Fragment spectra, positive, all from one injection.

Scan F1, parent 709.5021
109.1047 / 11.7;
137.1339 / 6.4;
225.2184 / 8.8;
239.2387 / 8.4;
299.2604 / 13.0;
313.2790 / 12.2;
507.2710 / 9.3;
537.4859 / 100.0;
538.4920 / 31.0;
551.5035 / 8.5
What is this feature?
Likely formula C37H73O10P ([M+H]+, ion C37H74O10P+). Class: Glycerophospholipids. Confidence 0.93. Retention 7.2 min.
Assigned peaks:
  137.1339: C10H17+
  239.2387: C16H31O+
  299.2604: C18H35O3+
  551.5035: C35H67O4+

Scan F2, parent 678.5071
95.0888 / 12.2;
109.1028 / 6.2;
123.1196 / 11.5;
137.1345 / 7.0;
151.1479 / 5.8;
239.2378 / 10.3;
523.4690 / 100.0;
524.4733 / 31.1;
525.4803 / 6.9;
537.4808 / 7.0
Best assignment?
Ion formula C36H73NO8P+; adduct and structure open. Class: Glycerophospholipids. Confidence 0.98. Retention 8.0 min.
Assigned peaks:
  109.1028: C8H13+
  151.1479: C11H19+
  239.2378: C16H31O+

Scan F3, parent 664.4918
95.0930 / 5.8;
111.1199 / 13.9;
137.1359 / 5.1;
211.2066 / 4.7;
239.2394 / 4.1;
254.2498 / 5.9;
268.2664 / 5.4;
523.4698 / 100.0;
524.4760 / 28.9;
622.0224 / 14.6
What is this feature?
PE 30:0, C35H70NO8P, [M+H]+; phosphatidylethanolamine by its class-specific fragments. Retention 7.1 min.
Assigned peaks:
  211.2066: C14H27O+
  239.2394: C16H31O+
  254.2498: C16H32NO+
  268.2664: C17H34NO+
  523.4698: C33H63O4+

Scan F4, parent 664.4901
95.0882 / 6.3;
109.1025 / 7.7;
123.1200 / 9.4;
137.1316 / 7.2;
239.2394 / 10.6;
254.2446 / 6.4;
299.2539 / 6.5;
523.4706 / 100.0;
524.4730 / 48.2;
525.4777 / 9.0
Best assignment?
Level 3: PE 30:0 | C35H70NO8P | [M+H]+. Retention 7.8 min.
Assigned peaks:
  109.1025: C8H13+
  137.1316: C10H17+
  239.2394: C16H31O+
  523.4706: C33H63O4+

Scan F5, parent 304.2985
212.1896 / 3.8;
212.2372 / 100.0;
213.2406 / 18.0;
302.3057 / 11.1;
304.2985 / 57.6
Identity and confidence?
Ion formula C21H38N+; adduct and structure open. Class: Benzene and substituted derivatives. Confidence 0.96. Retention 5.9 min.
Assigned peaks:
  212.2372: C14H30N+
  304.2985: C21H38N+ precursor

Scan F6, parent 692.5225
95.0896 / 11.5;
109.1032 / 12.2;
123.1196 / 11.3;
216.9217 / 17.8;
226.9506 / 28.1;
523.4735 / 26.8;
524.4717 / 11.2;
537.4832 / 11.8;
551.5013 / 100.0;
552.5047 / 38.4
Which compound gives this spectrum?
PE 32:0, C37H74NO8P, [M+H]+; phosphatidylethanolamine by its class-specific fragments. Retention 12.2 min.
Assigned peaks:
  523.4735: C33H63O4+
  524.4717: C32H62NO4+
  551.5013: C35H67O4+

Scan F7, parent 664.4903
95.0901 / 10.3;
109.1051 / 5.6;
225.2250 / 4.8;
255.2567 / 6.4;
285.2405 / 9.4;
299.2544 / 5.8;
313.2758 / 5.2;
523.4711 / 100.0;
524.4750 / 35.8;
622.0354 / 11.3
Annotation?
Lipid: PE 30:0 (C35H70NO8P, [M+H]+). Retention 7.2 min.
Assigned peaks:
  313.2758: C19H37O3+
  523.4711: C33H63O4+

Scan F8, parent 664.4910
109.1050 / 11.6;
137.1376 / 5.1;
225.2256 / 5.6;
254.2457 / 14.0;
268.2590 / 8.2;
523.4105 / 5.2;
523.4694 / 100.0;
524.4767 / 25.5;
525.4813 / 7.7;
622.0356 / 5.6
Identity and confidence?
Fragments are those of a phosphatidylethanolamine. Mass fits PE 30:0, C35H70NO8P, as [M+H]+. Retention 7.8 min.
Assigned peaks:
  523.4105: C28H60O6P+

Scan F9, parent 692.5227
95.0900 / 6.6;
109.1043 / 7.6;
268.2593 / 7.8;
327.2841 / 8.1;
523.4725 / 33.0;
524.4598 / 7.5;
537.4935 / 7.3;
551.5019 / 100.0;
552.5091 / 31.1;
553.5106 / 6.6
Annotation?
phosphatidylethanolamine; PE 32:0; C37H74NO8P; [M+H]+. Only the total of carbons and double bonds is known. Retention 12.2 min.
Assigned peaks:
  523.4725: C33H63O4+
  537.4935: C34H65O4+
  551.5019: C35H67O4+

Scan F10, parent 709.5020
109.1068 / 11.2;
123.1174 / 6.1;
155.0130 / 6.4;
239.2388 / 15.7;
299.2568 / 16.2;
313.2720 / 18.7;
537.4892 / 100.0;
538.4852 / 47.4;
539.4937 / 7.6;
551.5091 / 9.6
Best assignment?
Likely formula C37H73O10P ([M+H]+, ion C37H74O10P+). Class: Glycerophospholipids. Confidence 0.93. Retention 9.4 min.
Assigned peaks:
  123.1174: C9H15+
  239.2388: C16H31O+
  299.2568: C18H35O3+
  313.2720: C19H37O3+
  537.4892: C34H65O4+
  551.5091: C35H67O4+

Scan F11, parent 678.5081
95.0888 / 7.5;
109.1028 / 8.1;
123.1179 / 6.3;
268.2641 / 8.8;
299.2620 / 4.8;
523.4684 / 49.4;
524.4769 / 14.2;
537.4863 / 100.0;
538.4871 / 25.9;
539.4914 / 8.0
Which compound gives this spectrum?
Level 3: PE 31:0 | C36H72NO8P | [M+H]+. Sum composition; the individual chains are not resolved. Retention 8.1 min.
Assigned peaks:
  109.1028: C8H13+
  123.1179: C9H15+
  268.2641: C17H34NO+
  537.4863: C34H65O4+

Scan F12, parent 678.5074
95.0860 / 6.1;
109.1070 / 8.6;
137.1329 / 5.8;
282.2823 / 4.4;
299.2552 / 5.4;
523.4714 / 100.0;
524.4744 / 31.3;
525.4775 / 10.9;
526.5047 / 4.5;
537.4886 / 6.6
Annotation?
Ion formula C36H73NO8P+; adduct and structure open. Class: Glycerophospholipids. Confidence 0.98. Retention 7.8 min.
Assigned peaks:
  95.0860: C7H11+
  137.1329: C10H17+
  282.2823: C18H36NO+
  523.4714: C33H63O4+
  537.4886: C34H65O4+

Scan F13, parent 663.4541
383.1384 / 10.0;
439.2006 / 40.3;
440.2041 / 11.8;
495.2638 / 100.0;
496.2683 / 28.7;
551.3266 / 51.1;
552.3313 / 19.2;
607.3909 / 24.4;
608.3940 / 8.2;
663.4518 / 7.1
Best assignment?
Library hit: Tris(2,4-di-tert-butylphenyl)phosphate; C42H63O4P; [M+H]+; CC(C)(C)c1ccc(OP(=O)(Oc2ccc(C(C)(C)C)cc2C(C)(C)C)Oc2ccc(C(C)(C)C)cc2C(C)(C)C)c(C(C)(C)C)c1. Class: Organic phosphoric acids and derivatives. Retention 10.2 min.
Assigned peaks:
  383.1384: C22H24O4P+
  439.2006: C26H32O4P+
  495.2638: C30H40O4P+
  551.3266: C34H48O4P+
  607.3909: C38H56O4P+
  663.4518: C42H64O4P+ precursor

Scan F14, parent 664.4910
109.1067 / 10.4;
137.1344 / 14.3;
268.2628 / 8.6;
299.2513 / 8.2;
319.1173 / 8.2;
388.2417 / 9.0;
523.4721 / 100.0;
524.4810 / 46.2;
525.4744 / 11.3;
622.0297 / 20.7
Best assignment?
phosphatidylethanolamine; PE 30:0; C35H70NO8P; [M+H]+. Retention 6.6 min.
Assigned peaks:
  268.2628: C17H34NO+
  523.4721: C33H63O4+

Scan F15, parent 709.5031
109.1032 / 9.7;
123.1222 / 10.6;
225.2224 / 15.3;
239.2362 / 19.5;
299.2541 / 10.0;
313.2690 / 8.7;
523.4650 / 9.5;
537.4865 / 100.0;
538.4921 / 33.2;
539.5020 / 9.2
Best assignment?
Likely formula C37H73O10P ([M+H]+, ion C37H74O10P+). Class: Glycerophospholipids. Confidence 0.93. Retention 7.2 min.
Assigned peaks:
  225.2224: C15H29O+
  239.2362: C16H31O+
  537.4865: C34H65O4+
  539.5020: C34H67O4+

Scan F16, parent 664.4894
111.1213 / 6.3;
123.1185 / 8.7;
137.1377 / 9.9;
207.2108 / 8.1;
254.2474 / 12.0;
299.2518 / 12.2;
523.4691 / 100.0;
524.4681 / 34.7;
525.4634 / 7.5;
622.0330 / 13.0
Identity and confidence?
Lipid: PE 30:0 (C35H70NO8P, [M+H]+). Retention 6.7 min.
Assigned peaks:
  123.1185: C9H15+
  207.2108: C15H27+
  254.2474: C16H32NO+
  524.4681: C32H62NO4+

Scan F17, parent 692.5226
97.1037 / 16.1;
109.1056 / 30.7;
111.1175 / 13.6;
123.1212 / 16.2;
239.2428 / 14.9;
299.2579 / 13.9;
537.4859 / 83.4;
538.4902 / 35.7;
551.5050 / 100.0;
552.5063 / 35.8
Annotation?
Level 3: PE 32:0 | C37H74NO8P | [M+H]+. Retention 9.2 min.
Assigned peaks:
  111.1175: C8H15+
  299.2579: C18H35O3+
  551.5050: C35H67O4+

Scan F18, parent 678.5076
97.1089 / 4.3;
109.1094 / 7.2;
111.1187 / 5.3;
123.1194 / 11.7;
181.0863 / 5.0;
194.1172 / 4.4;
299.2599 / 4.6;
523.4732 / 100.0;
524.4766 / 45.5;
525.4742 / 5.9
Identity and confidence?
Ion formula C36H73NO8P+; adduct and structure open. Class: Glycerophospholipids. Confidence 0.98. Retention 7.7 min.
Assigned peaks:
  181.0863: C10H13O3+
  194.1172: C11H16NO2+
  299.2599: C18H35O3+
  523.4732: C33H63O4+

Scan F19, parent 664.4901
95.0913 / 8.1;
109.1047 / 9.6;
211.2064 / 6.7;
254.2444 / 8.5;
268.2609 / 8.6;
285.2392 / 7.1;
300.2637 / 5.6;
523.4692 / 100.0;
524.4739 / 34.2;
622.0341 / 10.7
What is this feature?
Fragments are those of a phosphatidylethanolamine. Mass fits PE 30:0, C35H70NO8P, as [M+H]+. Retention 7.2 min.
Assigned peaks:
  211.2064: C14H27O+

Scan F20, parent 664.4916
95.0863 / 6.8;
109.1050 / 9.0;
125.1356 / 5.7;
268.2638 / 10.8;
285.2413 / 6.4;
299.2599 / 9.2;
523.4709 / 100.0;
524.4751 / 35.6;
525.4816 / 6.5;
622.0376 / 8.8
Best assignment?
Level 3: PE 30:0 | C35H70NO8P | [M+H]+. Retention 7.3 min.
Assigned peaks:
  95.0863: C7H11+
  268.2638: C17H34NO+
  285.2413: C17H33O3+
  299.2599: C18H35O3+
  523.4709: C33H63O4+

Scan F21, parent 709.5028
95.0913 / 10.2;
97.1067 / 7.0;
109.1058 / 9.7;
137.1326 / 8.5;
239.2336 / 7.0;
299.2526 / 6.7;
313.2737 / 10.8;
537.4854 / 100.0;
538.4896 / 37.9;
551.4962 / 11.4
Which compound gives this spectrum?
Likely formula C37H73O10P ([M+H]+, ion C37H74O10P+). Class: Glycerophospholipids. Confidence 0.93. Retention 9.4 min.
Assigned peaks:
  137.1326: C10H17+
  313.2737: C19H37O3+

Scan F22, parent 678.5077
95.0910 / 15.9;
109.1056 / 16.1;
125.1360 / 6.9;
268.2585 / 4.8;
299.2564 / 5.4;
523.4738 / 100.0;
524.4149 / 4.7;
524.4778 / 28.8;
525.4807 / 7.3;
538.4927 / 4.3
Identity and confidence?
Ion formula C36H73NO8P+; adduct and structure open. Class: Glycerophospholipids. Confidence 0.98. Retention 7.8 min.
Assigned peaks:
  299.2564: C18H35O3+
  523.4738: C33H63O4+

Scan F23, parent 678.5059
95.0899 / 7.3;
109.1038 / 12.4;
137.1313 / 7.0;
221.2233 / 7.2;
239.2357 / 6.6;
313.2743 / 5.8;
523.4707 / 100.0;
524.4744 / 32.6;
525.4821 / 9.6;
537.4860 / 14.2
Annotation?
Ion formula C36H73NO8P+; adduct and structure open. Class: Glycerophospholipids. Confidence 0.98. Retention 8.0 min.
Assigned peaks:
  239.2357: C16H31O+
  313.2743: C19H37O3+
  523.4707: C33H63O4+
  537.4860: C34H65O4+

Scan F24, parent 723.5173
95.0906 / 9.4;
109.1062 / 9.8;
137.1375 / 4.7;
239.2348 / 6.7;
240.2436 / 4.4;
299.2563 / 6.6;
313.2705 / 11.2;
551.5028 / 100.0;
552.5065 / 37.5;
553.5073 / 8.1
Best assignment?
Ion formula probably C38H76O10P+. Retention 8.6 min.
Assigned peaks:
  299.2563: C18H35O3+
  551.5028: C35H67O4+

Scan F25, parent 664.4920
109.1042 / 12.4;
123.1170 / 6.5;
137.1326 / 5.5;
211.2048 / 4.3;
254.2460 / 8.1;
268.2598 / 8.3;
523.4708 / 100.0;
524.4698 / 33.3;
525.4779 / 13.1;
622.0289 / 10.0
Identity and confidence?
[M+H]+ of PE 30:0, C35H70NO8P (rule-based lipid annotation). Retention 7.8 min.
Assigned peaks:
  123.1170: C9H15+
  137.1326: C10H17+
  211.2048: C14H27O+
  523.4708: C33H63O4+
  524.4698: C32H62NO4+

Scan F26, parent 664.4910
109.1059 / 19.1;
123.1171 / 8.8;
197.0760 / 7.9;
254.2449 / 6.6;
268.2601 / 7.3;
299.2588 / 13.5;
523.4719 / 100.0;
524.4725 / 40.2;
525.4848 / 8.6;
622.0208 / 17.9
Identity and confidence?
Level 3: PE 30:0 | C35H70NO8P | [M+H]+. Retention 6.7 min.
Assigned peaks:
  123.1171: C9H15+
  299.2588: C18H35O3+
  523.4719: C33H63O4+

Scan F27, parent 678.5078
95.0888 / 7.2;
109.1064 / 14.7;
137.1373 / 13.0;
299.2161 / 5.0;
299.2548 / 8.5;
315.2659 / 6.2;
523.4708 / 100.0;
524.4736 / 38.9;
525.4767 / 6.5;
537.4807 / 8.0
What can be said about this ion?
Ion formula C36H73NO8P+; adduct and structure open. Class: Glycerophospholipids. Confidence 0.98. Retention 7.6 min.
Assigned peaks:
  523.4708: C33H63O4+

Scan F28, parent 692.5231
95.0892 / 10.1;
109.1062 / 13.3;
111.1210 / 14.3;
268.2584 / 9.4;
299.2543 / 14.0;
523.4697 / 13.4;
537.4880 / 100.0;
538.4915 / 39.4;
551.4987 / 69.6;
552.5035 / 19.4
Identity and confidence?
phosphatidylethanolamine; PE 32:0; C37H74NO8P; [M+H]+. Retention 9.1 min.
Assigned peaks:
  537.4880: C34H65O4+

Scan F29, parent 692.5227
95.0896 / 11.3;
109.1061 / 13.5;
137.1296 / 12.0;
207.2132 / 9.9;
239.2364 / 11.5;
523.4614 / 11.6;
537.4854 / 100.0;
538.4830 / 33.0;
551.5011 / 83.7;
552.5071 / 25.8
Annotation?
Lipid: PE 32:0 (C37H74NO8P, [M+H]+). Retention 9.2 min.
Assigned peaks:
  207.2132: C15H27+
  239.2364: C16H31O+
  538.4830: C33H64NO4+
  551.5011: C35H67O4+

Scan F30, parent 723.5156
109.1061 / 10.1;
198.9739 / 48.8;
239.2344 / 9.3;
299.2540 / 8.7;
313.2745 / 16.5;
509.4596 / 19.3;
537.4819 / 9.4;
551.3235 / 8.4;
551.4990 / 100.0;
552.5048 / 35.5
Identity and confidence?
Likely formula C38H75O10P ([M+H]+, ion C38H76O10P+). Class: Glycerophospholipids. Confidence 1.00. Retention 9.7 min.
Assigned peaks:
  313.2745: C19H37O3+
  509.4596: C32H61O4+

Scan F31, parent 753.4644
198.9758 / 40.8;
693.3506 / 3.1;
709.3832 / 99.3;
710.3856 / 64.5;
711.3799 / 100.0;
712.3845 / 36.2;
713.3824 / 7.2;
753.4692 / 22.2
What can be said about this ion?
Unassigned. Retention 11.5 min.

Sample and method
Sample origin: Bacillus subtilis
MS platform: maXis
Genotype: morphotype T
Strain: EA-CB0015
Title: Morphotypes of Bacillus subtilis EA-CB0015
